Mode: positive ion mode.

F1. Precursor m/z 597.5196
70.065:32[C4H8N+] 83.085:3 97.076:2 115.087:100[C5H11N2O+] 133.097:7[C5H13N2O2+] 141.066:3 324.255:3 338.269:5[C20H36NO3+] 597.520:60[C35H69N2O5+ precursor]
Call: C35H69N2O5+; most likely C35H68N2O5 as [M+H]+. No structure assigned. Class: Carboxylic acids and derivatives. It comes off at 1296 s.
Possible structures for C35H68N2O5 [M+H]+ (probability): CCCCCCCCCCCCCCCC(=O)OC(CCCCCCCCCCC)CC(=O)NC(CCCN)C(=O)O (in silico), p=17% | CCCCCCCCCCCCCCCC(=O)OC(CCCCCC)CCCCCCC(=O)NC(CCCN)C(=O)O, p=13% | something else, p=70%

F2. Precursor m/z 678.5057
69.070:2 81.070:12[C6H9+] 95.086:23[C7H11+] 109.101:17[C8H13+] 123.117:8[C9H15+] 137.132:4[C10H17+] 225.223:6 268.265:8 537.489:100[C34H65O4+] 678.509:25[C36H73NO8P+ precursor]
Call: [M+H]+ of PE 31:0, C36H72NO8P (rule-based lipid annotation). Only the total of carbons and double bonds is known. It comes off at 1296 s.

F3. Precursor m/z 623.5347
70.065:31[C4H8N+] 95.085:3 113.071:3 115.086:100[C5H11N2O+] 133.098:7[C5H13N2O2+] 141.066:3 159.077:3 352.287:3 622.029:7 623.535:54[C37H71N2O5+ precursor]
Call: C37H71N2O5+; most likely C37H70N2O5 as [M+H]+. No structure assigned. It comes off at 1300 s.
Possible structures for C37H70N2O5 [M+H]+ (probability): CCCCCCC=CCCCCCCCC(=O)OC(CCCCCCCCCCCCC)CC(=O)NC(CCCN)C(=O)O (in silico), p=12% | CCCCCCC=CCCCCCCCC(=O)OC(CCCCCCCC)CCCCCCC(=O)NC(CCCN)C(=O)O, p=10% | CCCCCCC=CCCCCCCCC(=O)OC(CCCCCCC)CCCCCCCC(=O)NC(CCCN)C(=O)O (in silico), p=3% | something else, p=75%

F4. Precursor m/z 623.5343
70.065:30[C4H8N+] 83.086:2 95.086:3 109.101:2 115.086:100[C5H11N2O+] 133.097:7[C5H13N2O2+] 141.066:3 159.077:3 352.285:2 623.534:55[C37H71N2O5+ precursor]
Call: The ion is C37H71N2O5+. Class: Carboxylic acids and derivatives. It comes off at 1301 s.

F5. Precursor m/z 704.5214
81.070:19[C6H9+] 83.085:15[C6H11+] 95.085:27[C7H11+] 97.101:17[C7H13+] 109.101:19[C8H13+] 121.101:10[C9H13+] 123.117:11[C9H15+] 135.117:11[C10H15+] 563.503:100[C36H67O4+] 704.522:38[C38H75NO8P+ precursor]
Call: Lipid: PE 33:1 (C38H74NO8P, [M+H]+). Sum composition; the individual chains are not resolved. It comes off at 1303 s.

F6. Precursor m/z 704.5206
81.070:17[C6H9+] 83.085:16[C6H11+] 85.101:12[C6H13+] 95.086:31[C7H11+] 97.101:17[C7H13+] 109.101:17[C8H13+] 121.101:11[C9H13+] 123.117:11[C9H15+] 563.504:100[C36H67O4+] 704.523:38[C38H75NO8P+ precursor]
Call: phosphatidylethanolamine; PE 33:1; C38H74NO8P; [M+H]+. Sum composition; the individual chains are not resolved. It comes off at 1306 s.

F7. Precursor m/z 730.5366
81.070:13[C6H9+] 83.086:15[C6H11+] 95.085:24[C7H11+] 97.101:16[C7H13+] 109.101:15[C8H13+] 121.101:14[C9H13+] 135.117:15[C10H15+] 149.133:8[C11H17+] 589.520:100[C38H69O4+] 730.538:59[C40H77NO8P+ precursor]
Call: Fragments are those of a phosphatidylethanolamine. Mass fits PE 35:2, C40H76NO8P, as [M+H]+. It comes off at 1306 s.

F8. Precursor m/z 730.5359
81.070:24[C6H9+] 83.086:24[C6H11+] 95.086:34[C7H11+] 97.101:24[C7H13+] 109.101:22[C8H13+] 111.117:13[C8H15+] 121.102:23[C9H13+] 135.117:21[C10H15+] 589.519:100[C38H69O4+] 730.539:53[C40H77NO8P+ precursor]
Call: Lipid: PE 35:2 (C40H76NO8P, [M+H]+). Only the total of carbons and double bonds is known. It comes off at 1307 s.

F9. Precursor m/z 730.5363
81.070:25[C6H9+] 83.085:22[C6H11+] 95.086:35[C7H11+] 97.101:20[C7H13+] 109.101:21[C8H13+] 121.101:20[C9H13+] 123.117:14[C9H15+] 135.117:22[C10H15+] 589.519:100[C38H69O4+] 730.538:56[C40H77NO8P+ precursor]
Call: Fragments are those of a phosphatidylethanolamine. Mass fits PE 35:2, C40H76NO8P, as [M+H]+. It comes off at 1308 s.

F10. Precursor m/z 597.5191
70.065:28[C4H8N+] 97.101:3 115.087:100[C5H11N2O+] 133.098:7[C5H13N2O2+] 324.255:5 338.268:5[C20H36NO3+] 597.520:84[C35H69N2O5+ precursor]
Call: C35H69N2O5+; most likely C35H68N2O5 as [M+H]+. No structure assigned. Class: Carboxylic acids and derivatives. It comes off at 1309 s.
Possible structures for C35H68N2O5 [M+H]+ (probability): CCCCCCCCCCCCCCCC(=O)OC(CCCCCCCCCCC)CC(=O)NC(CCCN)C(=O)O (in silico), p=17% | CCCCCCCCCCCCCCCC(=O)OC(CCCCCC)CCCCCCC(=O)NC(CCCN)C(=O)O, p=13% | something else, p=70%

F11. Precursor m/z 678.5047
71.085:9[C5H11+] 95.085:24[C7H11+] 109.101:14[C8H13+] 123.117:8[C9H15+] 137.133:5 225.222:6[C15H29O+] 268.265:10 299.260:4 537.488:100[C34H65O4+] 678.506:29[C36H73NO8P+ precursor]
Call: phosphatidylethanolamine; PE 31:0; C36H72NO8P; [M+H]+. It comes off at 1309 s.

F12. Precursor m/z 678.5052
69.070:3 81.070:11[C6H9+] 95.085:25[C7H11+] 109.101:14[C8H13+] 123.117:9[C9H15+] 225.221:6[C15H29O+] 268.264:8[C17H34NO+] 299.258:4[C18H35O3+] 537.488:100[C34H65O4+] 678.506:27[C36H73NO8P+ precursor]
Call: PE 31:0, C36H72NO8P, [M+H]+; phosphatidylethanolamine by its class-specific fragments. Sum composition; the individual chains are not resolved. It comes off at 1310 s.

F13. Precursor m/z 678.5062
81.070:11[C6H9+] 95.086:20[C7H11+] 97.101:7[C7H13+] 109.101:14[C8H13+] 123.117:8[C9H15+] 225.221:4[C15H29O+] 268.264:8[C17H34NO+] 299.257:4 537.487:100[C34H65O4+] 678.506:24[C36H73NO8P+ precursor]
Call: Fragments are those of a phosphatidylethanolamine. Mass fits PE 31:0, C36H72NO8P, as [M+H]+. Sum composition; the individual chains are not resolved. It comes off at 1311 s.

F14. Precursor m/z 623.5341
70.065:30[C4H8N+] 95.085:3 115.087:100[C5H11N2O+] 133.098:9[C5H13N2O2+] 141.066:3 159.076:3 350.271:3 352.286:4 622.029:8 623.536:50[C37H71N2O5+ precursor]
Call: C37H71N2O5+; most likely C37H70N2O5 as [M+H]+. No structure assigned. It comes off at 1314 s.
Possible structures for C37H70N2O5 [M+H]+ (probability): CCCCCCC=CCCCCCCCC(=O)OC(CCCCCCCCCCCCC)CC(=O)NC(CCCN)C(=O)O (in silico), p=12% | CCCCCCC=CCCCCCCCC(=O)OC(CCCCCCCC)CCCCCCC(=O)NC(CCCN)C(=O)O, p=10% | CCCCCCC=CCCCCCCCC(=O)OC(CCCCCCC)CCCCCCCC(=O)NC(CCCN)C(=O)O (in silico), p=3% | something else, p=75%

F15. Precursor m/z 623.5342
70.064:30[C4H8N+] 95.085:3 115.086:100[C5H11N2O+] 133.097:8[C5H13N2O2+] 141.066:2 159.077:4 350.269:3 352.285:3 622.030:10 623.534:55[C37H71N2O5+ precursor]
Call: C37H71N2O5+; most likely C37H70N2O5 as [M+H]+. No structure assigned. Class: Carboxylic acids and derivatives. It comes off at 1315 s.
Possible structures for C37H70N2O5 [M+H]+ (probability): CCCCCCC=CCCCCCCCC(=O)OC(CCCCCCCCCCCCC)CC(=O)NC(CCCN)C(=O)O (in silico), p=12% | CCCCCCC=CCCCCCCCC(=O)OC(CCCCCCCC)CCCCCCC(=O)NC(CCCN)C(=O)O, p=10% | CCCCCCC=CCCCCCCCC(=O)OC(CCCCCCC)CCCCCCCC(=O)NC(CCCN)C(=O)O (in silico), p=3% | something else, p=75%

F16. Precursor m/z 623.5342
70.065:30[C4H8N+] 81.070:3 95.086:4 115.086:100[C5H11N2O+] 133.097:7[C5H13N2O2+] 141.066:3 159.077:3 350.269:3 352.287:4 623.535:57[C37H71N2O5+ precursor]
Call: C37H71N2O5+; most likely C37H70N2O5 as [M+H]+. No structure assigned. Class: Carboxylic acids and derivatives. It comes off at 1317 s.
Possible structures for C37H70N2O5 [M+H]+ (probability): CCCCCCC=CCCCCCCCC(=O)OC(CCCCCCCCCCCCC)CC(=O)NC(CCCN)C(=O)O (in silico), p=12% | CCCCCCC=CCCCCCCCC(=O)OC(CCCCCCCC)CCCCCCC(=O)NC(CCCN)C(=O)O, p=10% | CCCCCCC=CCCCCCCCC(=O)OC(CCCCCCC)CCCCCCCC(=O)NC(CCCN)C(=O)O (in silico), p=3% | something else, p=75%

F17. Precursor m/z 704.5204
81.070:17[C6H9+] 83.085:15[C6H11+] 95.085:30[C7H11+] 97.101:16[C7H13+] 109.101:19[C8H13+] 121.101:12[C9H13+] 123.117:11[C9H15+] 135.117:12[C10H15+] 563.503:100[C36H67O4+] 704.521:37[C38H75NO8P+ precursor]
Call: PE 33:1, C38H74NO8P, [M+H]+; phosphatidylethanolamine by its class-specific fragments. Sum composition; the individual chains are not resolved. It comes off at 1318 s.

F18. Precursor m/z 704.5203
81.070:20[C6H9+] 83.086:17[C6H11+] 85.101:11[C6H13+] 95.085:31[C7H11+] 97.101:17[C7H13+] 109.101:19[C8H13+] 121.101:12[C9H13+] 135.117:11[C10H15+] 563.504:100[C36H67O4+] 704.522:40[C38H75NO8P+ precursor]
Call: Level 3: PE 33:1 | C38H74NO8P | [M+H]+. It comes off at 1320 s.

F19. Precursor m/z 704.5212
81.070:20[C6H9+] 83.085:17[C6H11+] 95.085:30[C7H11+] 97.101:16[C7H13+] 109.101:20[C8H13+] 121.101:12[C9H13+] 123.117:11[C9H15+] 135.117:12[C10H15+] 563.503:100[C36H67O4+] 704.521:38[C38H75NO8P+ precursor]
Call: [M+H]+ of PE 33:1, C38H74NO8P (rule-based lipid annotation). It comes off at 1321 s.

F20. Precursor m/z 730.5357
81.069:11[C6H9+] 95.085:15[C7H11+] 97.101:8[C7H13+] 109.101:11[C8H13+] 121.101:8[C9H13+] 135.117:9[C10H15+] 149.132:6[C11H17+] 196.097:100[C10H14NO3+] 589.518:54[C38H69O4+] 730.537:32[C40H77NO8P+ precursor]
Call: Level 3: PE 35:2 | C40H76NO8P | [M+H]+. It comes off at 1321 s.

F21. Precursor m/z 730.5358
81.070:10[C6H9+] 83.085:9[C6H11+] 95.085:14[C7H11+] 97.101:9[C7H13+] 109.101:9[C8H13+] 121.101:8[C9H13+] 135.117:7[C10H15+] 196.097:100[C10H14NO3+] 589.519:35[C38H69O4+] 730.538:20[C40H77NO8P+ precursor]
Call: Lipid: PE 35:2 (C40H76NO8P, [M+H]+). Sum composition; the individual chains are not resolved. It comes off at 1322 s.

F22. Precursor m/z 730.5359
81.070:8[C6H9+] 95.086:12[C7H11+] 97.101:6[C7H13+] 109.101:7[C8H13+] 121.101:6[C9H13+] 123.117:4[C9H15+] 135.117:6[C10H15+] 196.097:100[C10H14NO3+] 589.520:31[C38H69O4+] 730.538:17[C40H77NO8P+ precursor]
Call: Level 3: PE 35:2 | C40H76NO8P | [M+H]+. Sum composition; the individual chains are not resolved. It comes off at 1324 s.

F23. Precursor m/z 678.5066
85.101:12[C6H13+] 95.086:21[C7H11+] 109.101:14[C8H13+] 123.117:8[C9H15+] 137.133:5[C10H17+] 239.238:7[C16H31O+] 268.264:8[C17H34NO+] 299.257:3 537.488:100[C34H65O4+] 678.506:31[C36H73NO8P+ precursor]
Call: phosphatidylethanolamine; PE 31:0; C36H72NO8P; [M+H]+. Sum composition; the individual chains are not resolved. It comes off at 1324 s.

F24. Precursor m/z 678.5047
95.086:21[C7H11+] 109.101:15[C8H13+] 123.117:8[C9H15+] 137.133:4[C10H17+] 225.221:6[C15H29O+] 268.265:7 299.259:4[C18H35O3+] 537.488:100[C34H65O4+] 678.507:30[C36H73NO8P+ precursor]
Call: phosphatidylethanolamine; PE 31:0; C36H72NO8P; [M+H]+. It comes off at 1325 s.

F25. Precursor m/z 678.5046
67.054:2 81.070:14[C6H9+] 95.085:24[C7H11+] 109.101:13[C8H13+] 123.117:9[C9H15+] 137.132:4[C10H17+] 268.264:7[C17H34NO+] 313.274:4[C19H37O3+] 537.488:100[C34H65O4+] 678.506:28[C36H73NO8P+ precursor]
Call: Fragments are those of a phosphatidylethanolamine. Mass fits PE 31:0, C36H72NO8P, as [M+H]+. It comes off at 1327 s.

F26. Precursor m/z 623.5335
70.065:30[C4H8N+] 115.087:100[C5H11N2O+] 133.098:9[C5H13N2O2+] 159.076:4 352.283:5 623.536:84[C37H71N2O5+ precursor]
Call: C37H71N2O5+; most likely C37H70N2O5 as [M+H]+. No structure assigned. Class: Carboxylic acids and derivatives. It comes off at 1329 s.
Possible structures for C37H70N2O5 [M+H]+ (probability): CCCCCCC=CCCCCCCCC(=O)OC(CCCCCCCC)CCCCCCC(=O)NC(CCCN)C(=O)O, p=30% | CCCCCCC=CCCCCCCCC(=O)OC(CCCCCCC)CCCCCCCC(=O)NC(CCCN)C(=O)O (in silico), p=7% | CCCCCCCCC=CCCCC(CCCCCCCC(=O)NC(CCCN)C(=O)O)OC(=O)CCCCCCCCC, p=5% | CCCCCC=CCCCCCCCC(=O)OC(CCCCCCCC)CCCCCCCC(=O)NC(CCCN)C(=O)O, p=3% | something else, p=55%

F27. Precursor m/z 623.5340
70.065:32[C4H8N+] 97.076:4[C5H9N2+] 115.087:100[C5H11N2O+] 237.222:3 622.030:33 623.536:79[C37H71N2O5+ precursor]
Call: C37H71N2O5+; most likely C37H70N2O5 as [M+H]+. No structure assigned. Class: Carboxylic acids and derivatives. It comes off at 1331 s.
Possible structures for C37H70N2O5 [M+H]+ (probability): CCCCCCC=CCCCCCCCC(=O)OC(CCCCCCCC)CCCCCCC(=O)NC(CCCN)C(=O)O, p=30% | CCCCCCC=CCCCCCCCC(=O)OC(CCCCCCC)CCCCCCCC(=O)NC(CCCN)C(=O)O (in silico), p=7% | CCCCCCCCC=CCCCC(CCCCCCCC(=O)NC(CCCN)C(=O)O)OC(=O)CCCCCCCCC, p=5% | CCCCCC=CCCCCCCCC(=O)OC(CCCCCCCC)CCCCCCCC(=O)NC(CCCN)C(=O)O, p=3% | something else, p=55%

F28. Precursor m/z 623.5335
70.065:29[C4H8N+] 81.069:2 115.087:100[C5H11N2O+] 133.097:7[C5H13N2O2+] 352.284:5[C21H38NO3+] 622.029:25 623.536:77[C37H71N2O5+ precursor]
Call: C37H71N2O5+; most likely C37H70N2O5 as [M+H]+. No structure assigned. It comes off at 1332 s.
Possible structures for C37H70N2O5 [M+H]+ (probability): CCCCCCC=CCCCCCCCC(=O)OC(CCCCCCCCCCCCC)CC(=O)NC(CCCN)C(=O)O (in silico), p=12% | CCCCCCC=CCCCCCCCC(=O)OC(CCCCCCCC)CCCCCCC(=O)NC(CCCN)C(=O)O, p=10% | CCCCCCC=CCCCCCCCC(=O)OC(CCCCCCC)CCCCCCCC(=O)NC(CCCN)C(=O)O (in silico), p=3% | something else, p=75%

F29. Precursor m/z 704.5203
81.070:19[C6H9+] 83.085:17[C6H11+] 85.101:12[C6H13+] 95.085:30[C7H11+] 97.101:17[C7H13+] 109.101:19[C8H13+] 121.101:13[C9H13+] 135.117:11[C10H15+] 563.503:100[C36H67O4+] 704.521:37[C38H75NO8P+ precursor]
Call: [M+H]+ of PE 33:1, C38H74NO8P (rule-based lipid annotation). It comes off at 1333 s.

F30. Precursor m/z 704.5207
81.070:18[C6H9+] 83.085:17[C6H11+] 95.086:31[C7H11+] 97.101:16[C7H13+] 109.101:20[C8H13+] 121.101:12[C9H13+] 123.117:11[C9H15+] 135.117:11[C10H15+] 563.504:100[C36H67O4+] 704.522:40[C38H75NO8P+ precursor]
Call: PE 33:1, C38H74NO8P, [M+H]+; phosphatidylethanolamine by its class-specific fragments. Sum composition; the individual chains are not resolved. It comes off at 1335 s.

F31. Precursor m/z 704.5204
81.070:18[C6H9+] 83.085:17[C6H11+] 85.101:11[C6H13+] 95.085:29[C7H11+] 97.101:15[C7H13+] 109.101:18[C8H13+] 123.117:11[C9H15+] 135.117:12[C10H15+] 563.503:100[C36H67O4+] 704.521:40[C38H75NO8P+ precursor]
Call: phosphatidylethanolamine; PE 33:1; C38H74NO8P; [M+H]+. Sum composition; the individual chains are not resolved. It comes off at 1336 s.

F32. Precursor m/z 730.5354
81.070:5[C6H9+] 95.085:7[C7H11+] 97.101:3 109.101:4 121.101:3 135.117:3 196.097:100[C10H14NO3+] 589.519:19[C38H69O4+] 728.596:4 730.537:10[C40H77NO8P+ precursor]
Call: C40H77NO8P+; most likely C40H76NO8P as [M+H]+. No structure assigned. It comes off at 1336 s.

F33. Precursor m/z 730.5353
81.070:6[C6H9+] 83.085:4 95.085:7[C7H11+] 109.101:4[C8H13+] 121.101:4[C9H13+] 135.116:4 196.097:100[C10H14NO3+] 197.100:12 589.518:17[C38H69O4+] 730.536:10[C40H77NO8P+ precursor]
Call: C40H77NO8P+; most likely C40H76NO8P as [M+H]+. No structure assigned. Class: Glycerophospholipids. It comes off at 1338 s.

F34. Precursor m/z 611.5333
70.065:30[C4H8N+] 97.100:3 115.087:100[C5H11N2O+] 133.097:6[C5H13N2O2+] 159.076:4[C6H11N2O3+] 338.270:6[C20H36NO3+] 611.535:84[C36H71N2O5+ precursor]
Call: C36H71N2O5+; most likely C36H70N2O5 as [M+H]+. No structure assigned. Class: Carboxylic acids and derivatives. It comes off at 1338 s.
Possible structures for C36H70N2O5 [M+H]+ (probability): CCCCCCCCCCCCCCCC(=O)OC(CCCCCCC)CCCCCCC(=O)NC(CCCN)C(=O)O, p=9% | CCCCCCCCCCCCCCCC(=O)OC(CCCCCCCCCCCC)CC(=O)NC(CCCN)C(=O)O (in silico), p=6% | something else, p=85%

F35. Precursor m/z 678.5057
81.070:10[C6H9+] 95.086:21[C7H11+] 97.101:6[C7H13+] 109.101:16[C8H13+] 123.117:7[C9H15+] 137.132:5[C10H17+] 225.221:5[C15H29O+] 268.263:9[C17H34NO+] 537.487:100[C34H65O4+] 678.506:29[C36H73NO8P+ precursor]
Call: phosphatidylethanolamine; PE 31:0; C36H72NO8P; [M+H]+. It comes off at 1339 s.

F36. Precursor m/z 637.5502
70.065:24[C4H8N+] 95.085:2 113.071:2 115.086:100[C5H11N2O+] 133.097:7[C5H13N2O2+] 159.076:3 338.269:4 366.300:3 637.550:50[C38H73N2O5+ precursor]
Call: The ion is C38H73N2O5+. Class: Carboxylic acids and derivatives. It comes off at 1339 s.

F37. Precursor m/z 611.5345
70.065:24[C4H8N+] 83.086:3 115.086:100[C5H11N2O+] 133.097:8[C5H13N2O2+] 159.076:4[C6H11N2O3+] 338.270:6[C20H36NO3+] 611.534:78[C36H71N2O5+ precursor]
Call: C36H71N2O5+; most likely C36H70N2O5 as [M+H]+. No structure assigned. Class: Carboxylic acids and derivatives. It comes off at 1340 s.
Possible structures for C36H70N2O5 [M+H]+ (probability): CCCCCCCCCCCCCCCC(=O)OC(CCCCCCC)CCCCCCC(=O)NC(CCCN)C(=O)O, p=9% | CCCCCCCCCCCCCCCC(=O)OC(CCCCCCCCCCCC)CC(=O)NC(CCCN)C(=O)O (in silico), p=6% | something else, p=85%

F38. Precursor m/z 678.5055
69.069:4 81.070:13[C6H9+] 95.085:25[C7H11+] 97.101:7[C7H13+] 109.101:17[C8H13+] 123.116:11[C9H15+] 239.238:6[C16H31O+] 268.263:8[C17H34NO+] 537.486:100[C34H65O4+] 678.506:27[C36H73NO8P+ precursor]
Call: Fragments are those of a phosphatidylethanolamine. Mass fits PE 31:0, C36H72NO8P, as [M+H]+. Sum composition; the individual chains are not resolved. It comes off at 1341 s.

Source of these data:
Organism or sample type: Vibrio
MS platform: impact II
Strain: MCA32
Extract: Wet
Medium: agar
Dataset: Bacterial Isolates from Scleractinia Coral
